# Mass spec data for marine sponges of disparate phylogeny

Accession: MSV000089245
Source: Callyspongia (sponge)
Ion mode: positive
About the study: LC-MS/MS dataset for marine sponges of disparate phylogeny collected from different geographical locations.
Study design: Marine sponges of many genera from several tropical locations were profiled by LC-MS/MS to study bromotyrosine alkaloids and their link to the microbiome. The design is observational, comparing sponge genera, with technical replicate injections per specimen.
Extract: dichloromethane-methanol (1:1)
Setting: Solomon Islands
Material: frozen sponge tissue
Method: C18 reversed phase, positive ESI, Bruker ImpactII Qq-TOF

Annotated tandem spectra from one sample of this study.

dict(spectrumId=1, selectedIonMz=245.1887, chargeState="1+", rtSec=676, ms2={161.096: (100, "C11H13O+ (C6H12 lost)"), 107.049: (44, "C7H7O+"), 245.190: (39, "C17H25O+ (precursor)"), 147.080: (19, "C10H11O+ (C7H14 lost)"), 133.064: (14, "C9H9O+"), 162.099: 13, 121.065: (12, "C8H9O+"), 146.072: 7, 105.070: (4, "C8H9+"), 175.112: (4, "C12H15O+ (C5H10 lost)"), 132.057: 4, 91.054: 3, 108.053: 3, 133.101: 3, 135.080: 2, 189.128: 2, 148.083: 2})
Assignment: Ion formula C17H25O+; adduct and structure open.

dict(spectrumId=2, selectedIonMz=287.2356, chargeState="1+", rtSec=685, ms2={107.049: (100, "C7H7O+"), 161.096: (17, "C11H13O+"), 121.065: (16, "C8H9O+"), 287.237: (11, "C20H31O+ (precursor)"), 108.052: 8, 147.080: (5, "C10H11O+"), 135.080: (4, "C9H11O+"), 133.064: 4, 111.117: 3, 175.112: 3, 119.085: 2, 93.070: 2, 105.070: 2, 162.099: 2, 133.101: 2, 95.085: 2})
Assignment: Ion formula C20H31O+; adduct and structure open.
Structure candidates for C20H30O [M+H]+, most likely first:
  14-Isopropylpodocarpa-8,11,13-trien-13-ol, CC(C)c1c(O)ccc2c1CCC1C(C)(C)CCCC21C: 0.15
  Ferruginol, CC(C)c1cc2c(cc1O)C1(C)CCCC(C)(C)C1CC2: 0.05
  none of these: 0.80

dict(spectrumId=3, selectedIonMz=477.3306, chargeState="1+", rtSec=694, ms2={151.148: (100, "C11H19+"), 308.222: 72, 477.333: (71, "C30H46NaO3+ (precursor)"), 95.085: (36, "C7H11+"), 109.101: (27, "C8H13+"), 474.303: 22, 211.170: (20, "C13H23O2+"), 280.226: 20, 179.143: (19, "C12H19O+"), 249.160: 19, 152.151: 12, 221.165: 12, 475.304: 11, 81.069: (11, "C6H9+"), 309.226: 10, 123.117: (10, "C9H15+"), 445.309: (9, "C29H42NaO2+ (CH4O lost)"), 276.196: 8, 121.101: (6, "C9H13+"), 70.066: 5, 250.163: 5, 178.158: 4, 248.201: 4, 161.132: (4, "C12H17+"), 128.071: 4, 180.146: 4})
Assignment: Ion formula C30H46NaO3+; adduct and structure open. This ion alone may not settle the call.

dict(spectrumId=4, selectedIonMz=540.4011, chargeState="1+", rtSec=698, ms2={540.403: (100, "C27H59NO7P+ (precursor)"), 104.107: (85, "C5H14NO+"), 184.073: (44, "C5H15NO4P+"), 125.000: (15, "C2H6O4P+"), 86.097: (12, "C5H12N+"), 201.995: 8, 100.112: (8, "C6H14N+"), 424.342: (6, "C25H46NO4+"), 205.121: (6, "C13H17O2+"), 105.110: 6})
Assignment: Ion C27H59NO7P+, likely [M+H]+ of C27H58NO7P; structure open. Class: Glycerophospholipids.
Structure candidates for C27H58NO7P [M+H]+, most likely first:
  CCCCCCCCCCCCCCCCC(COCC(O)COP(=O)([O-])OCC[N+](C)(C)C)OC (in silico): 0.12
  CCCCCCCCCCCCCCCCCC(O)COCC(O)COP(=O)([O-])OCC[N+](C)(C)C (in silico): 0.04
  none of these: 0.84

dict(spectrumId=5, selectedIonMz=282.1841, chargeState="1+", rtSec=699, ms2={282.185: (100, "C19H24NO+ (precursor)"), 158.060: (72, "C10H8NO+"), 172.075: (13, "C11H10NO+"), 130.065: (10, "C9H8N+"), 159.063: 7, 95.085: (4, "C7H11+"), 210.092: (4, "C14H12NO+ (C5H12 lost)"), 170.097: (3, "C12H12N+"), 156.080: 3, 144.080: 3, 280.174: 3})
Assignment: Ion C19H24NO+, likely [M+H]+ of C19H23NO; structure open.

dict(spectrumId=6, selectedIonMz=291.1943, chargeState="1+", rtSec=700, ms2={291.195: (100, "C18H27O3+ (precursor)"), 157.064: (25, "C11H9O+"), 193.041: 14, 133.100: (13, "C10H13+"), 289.136: 13, 119.085: (12, "C9H11+"), 105.069: (10, "C8H9+"), 158.071: 9, 203.179: (8, "C15H23+ (C3H4O3 lost)"), 107.049: (8, "C7H7O+"), 161.096: (7, "C11H13O+"), 95.085: (7, "C7H11+"), 253.159: 7, 145.064: (6, "C10H9O+"), 107.085: (5, "C8H11+"), 93.069: (5, "C7H9+"), 147.081: (5, "C10H11O+"), 195.038: 4, 197.096: 4, 145.101: (4, "C11H13+"), 183.080: 4, 91.054: (4, "C7H7+"), 121.100: (4, "C9H13+"), 133.064: (4, "C9H9O+"), 144.057: (4, "C10H8O+•"), 179.026: 4, 147.116: (3, "C11H15+"), 289.250: 3})
Assignment: Ion formula C18H27O3+; adduct and structure open.

dict(spectrumId=7, selectedIonMz=346.2362, chargeState="1+", rtSec=707, ms2={346.238: (100, "C21H32NO3+ (precursor)"), 170.117: (65, "C9H16NO2+"), 107.085: (30, "C8H11+"), 93.070: (30, "C7H9+"), 134.096: (23, "C9H12N+"), 149.132: (21, "C11H17+"), 121.101: (16, "C9H13+"), 177.127: (15, "C12H17O+"), 95.085: (13, "C7H11+"), 81.070: (12, "C6H9+"), 105.070: (12, "C8H9+"), 91.054: (11, "C7H7+"), 344.317: 9, 109.064: (7, "C7H9O+"), 79.055: (7, "C6H7+"), 171.120: 6, 159.116: (6, "C12H15+"), 133.101: (5, "C10H13+"), 74.060: (5, "C3H8NO+"), 135.080: (4, "C9H11O+"), 109.101: (4, "C8H13+")})
Assignment: Ion formula C21H32NO3+; adduct and structure open.

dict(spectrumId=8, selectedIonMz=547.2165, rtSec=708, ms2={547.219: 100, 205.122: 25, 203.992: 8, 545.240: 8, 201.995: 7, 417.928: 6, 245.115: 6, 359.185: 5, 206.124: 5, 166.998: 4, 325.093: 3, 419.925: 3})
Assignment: Not annotated.

dict(spectrumId=9, selectedIonMz=334.2726, chargeState="1+", rtSec=708, ms2={121.064: (100, "C8H9O+"), 334.274: (96, "C21H36NO2+ (precursor)"), 138.091: (36, "C8H12NO+"), 122.068: 11, 103.054: (9, "C8H7+"), 98.060: (6, "C5H8NO+"), 107.085: (6, "C8H11+"), 93.070: (6, "C7H9+"), 95.085: (5, "C7H11+"), 91.054: (5, "C7H7+")})
Assignment: Best ion formula, uncertain: C21H36NO2+.

dict(spectrumId=10, selectedIonMz=433.2932, chargeState="1+", rtSec=710, ms2={143.070: (100, "C7H11O3+"), 433.295: (79, "C26H41O5+ (precursor)"), 291.232: (22, "C19H31O2+"), 125.060: (18, "C7H9O2+"), 83.049: (13, "C5H7O+"), 97.065: (12, "C6H9O+"), 95.086: (12, "C7H11+"), 119.085: (12, "C9H11+"), 135.116: (10, "C10H15+"), 133.101: (10, "C10H13+"), 121.102: (10, "C9H13+"), 107.085: (9, "C8H11+"), 93.070: (8, "C7H9+"), 415.284: (8, "C26H39O4+ (H2O lost)"), 273.221: (8, "C19H29O+"), 175.148: (7, "C13H19+"), 109.101: (7, "C8H13+"), 144.073: 7, 235.169: (6, "C15H23O2+"), 159.117: (6, "C12H15+"), 147.117: (6, "C11H15+"), 81.070: (6, "C6H9+"), 105.070: (6, "C8H9+"), 91.055: (6, "C7H7+"), 161.132: (5, "C12H17+"), 145.101: (4, "C11H13+"), 79.055: (4, "C6H7+"), 199.147: (4, "C15H19+")})
Assignment: Ion formula C26H41O5+; adduct and structure open.

dict(spectrumId=11, selectedIonMz=332.2568, chargeState="1+", rtSec=717, ms2={332.258: (100, "C21H34NO2+ (precursor)"), 121.064: (62, "C8H9O+"), 195.174: (41, "C13H23O+"), 93.070: (10, "C7H9+"), 103.054: (7, "C8H7+"), 122.068: 5, 196.178: 5, 91.054: (5, "C7H7+"), 69.034: (5, "C4H5O+"), 212.201: (3, "C13H26NO+"), 97.065: (3, "C6H9O+"), 107.085: 2, 95.086: 2, 77.038: 2, 83.085: 2, 97.101: 2, 81.070: 2, 69.070: 2, 138.091: 2})
Assignment: Ion formula C21H34NO2+; adduct and structure open. Class: Phenols.

dict(spectrumId=12, selectedIonMz=387.2990, chargeState="1+", rtSec=720, ms2={387.301: (100, "C24H39N2O2+ (precursor)"), 160.075: (76, "C10H10NO+"), 159.091: (50, "C10H11N2+"), 177.101: (42, "C10H13N2O+"), 385.236: 14, 132.081: (7, "C9H10N+"), 161.079: 7, 178.106: 6, 105.070: (6, "C8H9+"), 95.086: (6, "C7H11+"), 109.101: (6, "C8H13+"), 107.086: (6, "C8H11+")})
Assignment: Ion C24H39N2O2+, likely [M+H]+ of C24H38N2O2; structure open. Class: Indoles and derivatives.
Structure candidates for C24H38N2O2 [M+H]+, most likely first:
  N-[2-(5-hydroxy-1H-indol-3-yl)ethyl]tetradecanamide, CCCCCCCCCCCCCC(=O)NCCc1c[nH]c2ccc(O)cc12 (in silico): 0.11
  none of these: 0.89

dict(spectrumId=13, selectedIonMz=301.1783, chargeState="1+", rtSec=726, ms2={301.180: (100, "C19H25O3+ (precursor)"), 185.132: (69, "C14H17+"), 159.116: (67, "C12H15+"), 143.085: (23, "C11H11+"), 145.100: (23, "C11H13+"), 144.092: (22, "C11H12+•"), 107.049: (22, "C7H7O+"), 105.070: (22, "C8H9+"), 131.085: (21, "C10H11+"), 269.154: (18, "C18H21O2+ (CH4O lost)"), 129.069: (18, "C10H9+"), 157.101: (17, "C12H13+"), 119.086: (12, "C9H11+"), 117.069: (11, "C9H9+"), 186.136: 11, 171.116: (10, "C13H15+"), 113.096: (10, "C7H13O+"), 223.148: (9, "C17H19+ (C2H6O3 lost)"), 160.121: 8, 130.076: 7, 91.054: (7, "C7H7+"), 183.116: (7, "C14H15+"), 142.077: 7, 209.132: (6, "C16H17+ (C3H8O3 lost)"), 121.100: (6, "C9H13+"), 133.101: (6, "C10H13+"), 95.085: (6, "C7H11+"), 109.101: (6, "C8H13+")})
Assignment: Best ion formula, uncertain: C19H25O3+.

dict(spectrumId=14, selectedIonMz=348.2883, chargeState="1+", rtSec=729, ms2={348.290: (100, "C22H38NO2+ (precursor)"), 121.064: (90, "C8H9O+"), 138.091: (19, "C8H12NO+"), 93.070: (8, "C7H9+"), 122.068: 8, 103.054: (6, "C8H7+"), 346.238: 5, 91.054: (5, "C7H7+"), 170.117: 3, 71.086: 3, 85.101: 3, 228.232: 3, 107.086: 3, 95.085: 2})
Assignment: Ion formula C22H38NO2+; adduct and structure open. Class: Phenols.

dict(spectrumId=15, selectedIonMz=408.3097, chargeState="1+", rtSec=730, ms2={390.301: (100, "C24H40NO3+ (H2O lost)"), 408.311: (35, "C24H42NO4+ (precursor)"), 391.304: 26, 95.085: (18, "C7H11+"), 109.101: (18, "C8H13+"), 121.101: (14, "C9H13+"), 107.085: (13, "C8H11+"), 247.242: (12, "C18H31+"), 81.070: (12, "C6H9+"), 310.201: (12, "C17H28NO4+ (C7H14 lost)"), 123.116: (9, "C9H15+"), 149.132: (8, "C11H17+"), 135.117: (8, "C10H15+"), 93.070: (7, "C7H9+"), 275.237: (7, "C19H31O+"), 137.132: (5, "C10H17+"), 105.070: (4, "C8H9+"), 293.247: 4, 151.147: 4, 191.179: 4, 163.147: 4, 116.071: 4, 210.112: 3, 392.308: 3, 159.117: 3, 69.070: 3, 177.163: 3, 406.251: 3})
Assignment: Ion C24H42NO4+, likely [M+H]+ of C24H41NO4; structure open.

dict(spectrumId=16, selectedIonMz=290.2468, chargeState="1+", rtSec=730, ms2={290.248: (100, "C19H32NO+ (precursor)"), 105.070: (57, "C8H9+"), 122.096: (11, "C8H12N+"), 95.085: (11, "C7H11+"), 288.240: 9, 109.102: (9, "C8H13+"), 107.085: (7, "C8H11+"), 271.241: 7, 123.117: (6, "C9H15+"), 121.101: (5, "C9H13+"), 103.054: (5, "C8H7+"), 81.070: (5, "C6H9+"), 106.073: 5, 137.132: (4, "C10H17+"), 93.070: (4, "C7H9+"), 142.122: (4, "C8H16NO+"), 147.117: (4, "C11H15+"), 145.100: (4, "C11H13+")})
Assignment: Ion C19H32NO+, likely [M+H]+ of C19H31NO; structure open. Class: Fatty Acyls.
Structure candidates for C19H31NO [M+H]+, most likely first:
  N-(2-phenylethyl)undecanamide, CCCCCCCCCCC(=O)NCCc1ccccc1 (in silico): 0.17
  none of these: 0.83

dict(spectrumId=17, selectedIonMz=362.2675, chargeState="1+", rtSec=731, ms2={195.174: (100, "C13H23O+"), 362.269: (31, "C22H36NO3+ (precursor)"), 151.075: (17, "C9H11O2+"), 196.178: 15, 168.102: (6, "C9H14NO2+"), 107.049: (6, "C7H7O+"), 69.034: (5, "C4H5O+"), 91.054: (4, "C7H7+"), 95.085: (4, "C7H11+"), 119.049: 4, 107.085: 4, 93.070: 3, 83.085: 3, 81.069: 3, 97.101: 3, 121.101: 3, 97.065: 2, 145.064: 2})
Assignment: Ion formula C22H36NO3+; adduct and structure open. Class: Phenols.

dict(spectrumId=18, selectedIonMz=289.2509, chargeState="1+", rtSec=741, ms2={289.252: (100, "C20H33O+ (precursor)"), 271.242: (64, "C20H31+ (H2O lost)"), 107.085: (62, "C8H11+"), 95.085: (60, "C7H11+"), 123.116: (60, "C9H15+"), 109.101: (57, "C8H13+"), 119.085: (45, "C9H11+"), 121.101: (45, "C9H13+"), 81.070: (44, "C6H9+"), 93.070: (41, "C7H9+"), 105.069: (40, "C8H9+"), 135.116: (38, "C10H15+"), 149.132: (29, "C11H17+"), 159.116: (29, "C12H15+"), 147.116: (29, "C11H15+"), 133.101: (28, "C10H13+"), 287.237: 26, 215.179: (24, "C16H23+ (C4H10O lost)"), 189.163: (21, "C14H21+"), 145.101: (20, "C11H13+"), 137.132: (20, "C10H17+"), 161.132: (19, "C12H17+"), 91.054: (17, "C7H7+"), 173.132: (16, "C13H17+"), 163.148: (15, "C12H19+"), 175.148: (15, "C13H19+"), 131.085: (15, "C10H11+"), 201.163: (15, "C15H21+ (C5H12O lost)")})
Assignment: Ion formula C20H33O+; adduct and structure open.

dict(spectrumId=19, selectedIonMz=420.3089, chargeState="1+", rtSec=743, ms2={116.070: (100, "C5H10NO2+"), 388.284: (43, "C24H38NO3+ (CH4O lost)"), 334.238: (25, "C20H32NO3+ (C5H10O lost)"), 273.221: (22, "C19H29O+"), 70.065: (20, "C4H8N+"), 175.147: (14, "C13H19+"), 420.311: (14, "C25H42NO4+ (precursor)"), 119.085: (13, "C9H11+"), 105.069: (12, "C8H9+"), 389.288: 12, 91.054: (11, "C7H7+"), 93.069: (10, "C7H9+"), 161.132: (8, "C12H17+"), 107.085: (8, "C8H11+"), 133.100: (8, "C10H13+"), 95.085: (7, "C7H11+"), 117.072: 7, 255.210: (6, "C19H27+"), 121.101: (6, "C9H13+"), 81.070: (6, "C6H9+"), 79.054: (5, "C6H7+"), 87.080: (5, "C5H11O+"), 147.116: (5, "C11H15+"), 274.225: 5, 335.241: 5, 217.195: (5, "C16H25+"), 109.101: (5, "C8H13+"), 145.101: (5, "C11H13+")})
Assignment: Ion C25H42NO4+, likely [M+H]+ of C25H41NO4; structure open.

dict(spectrumId=20, selectedIonMz=340.2618, chargeState="1+", rtSec=748, ms2={105.069: (100, "C8H9+"), 122.096: (38, "C8H12N+"), 340.263: (30, "C23H34NO+ (precursor)"), 95.085: (15, "C7H11+"), 107.085: (14, "C8H11+"), 121.101: (12, "C9H13+"), 338.269: 12, 79.054: (11, "C6H7+"), 219.174: (11, "C15H23O+"), 93.070: (11, "C7H9+"), 81.070: (10, "C6H9+"), 201.162: (9, "C15H21+"), 106.072: 9, 109.101: (8, "C8H13+"), 91.054: (6, "C7H7+"), 120.082: 5, 135.115: (4, "C10H15+"), 77.039: (4, "C6H5+"), 161.132: 4, 191.179: 4, 123.100: 4, 103.054: 4})
Assignment: Ion C23H34NO+, likely [M+H]+ of C23H33NO; structure open.

dict(spectrumId=21, selectedIonMz=579.3638, chargeState="1+", rtSec=763, ms2={301.177: (100, "C17H26NaO3+"), 302.180: 17, 83.010: (15, "C2H4NaO2+"), 319.187: 9, 219.173: (8, "C15H23O+"), 125.132: (5, "C9H17+")})
Assignment: Ion formula C34H52NaO6+; adduct and structure open.

dict(spectrumId=22, selectedIonMz=376.2831, chargeState="1+", rtSec=767, ms2={116.070: (100, "C5H10NO2+"), 376.285: (40, "C23H38NO3+ (precursor)"), 70.065: (17, "C4H8N+"), 306.207: 16, 107.085: (16, "C8H11+"), 93.070: (15, "C7H9+"), 261.221: (13, "C18H29O+"), 163.148: (12, "C12H19+"), 95.085: (12, "C7H11+"), 81.069: (11, "C6H9+"), 109.101: (10, "C8H13+"), 149.132: (10, "C11H17+"), 191.142: 8, 121.101: (8, "C9H13+"), 123.116: 7, 135.116: (6, "C10H15+"), 117.074: 6, 105.070: (5, "C8H9+"), 243.211: (5, "C18H27+"), 133.100: (5, "C10H13+"), 119.085: (4, "C9H11+"), 173.132: (4, "C13H17+"), 262.224: 3, 107.070: 3, 307.210: 3, 91.054: (3, "C7H7+"), 131.085: (3, "C10H11+"), 79.054: (3, "C6H7+")})
Assignment: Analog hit: FA 18:3 amide of leucine | [M+H]+ | delta -16.0313 | -CH4. (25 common, 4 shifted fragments) Ion C23H38NO3+, neutral C23H37NO3. The formula is firmer than the structure.
